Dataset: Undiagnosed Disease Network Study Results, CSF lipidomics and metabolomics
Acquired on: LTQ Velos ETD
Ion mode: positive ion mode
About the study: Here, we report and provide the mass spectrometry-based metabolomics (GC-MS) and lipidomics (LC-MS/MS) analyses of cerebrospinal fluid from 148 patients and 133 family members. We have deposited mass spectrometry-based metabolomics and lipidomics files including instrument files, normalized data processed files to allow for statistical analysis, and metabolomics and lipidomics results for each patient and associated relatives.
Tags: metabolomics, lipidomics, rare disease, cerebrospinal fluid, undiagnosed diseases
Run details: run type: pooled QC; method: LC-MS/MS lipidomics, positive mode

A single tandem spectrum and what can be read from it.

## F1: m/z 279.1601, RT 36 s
111.044,123 = C6H7O2+ (loss of C10H16O2)
123.081,166 = C8H11O+ (loss of C8H12O3)
137.097,197 = C9H13O+ (loss of C7H10O3)
149.024,348 = C8H5O3+ (loss of C8H18O)
175.112,104 = C12H15O+ (loss of C4H8O3)
219.103,108 = C13H15O3+ (loss of C3H8O)
233.155,117 = C15H21O2+ (loss of CH2O2)
243.139,113 = C16H19O2+ (loss of 2 H2O)
261.149,150 = C16H21O3+ (loss of H2O)
279.159,999 = precursor
Identity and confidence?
Composition C16H23O4+; not identified further. Estimated probability 1.00.
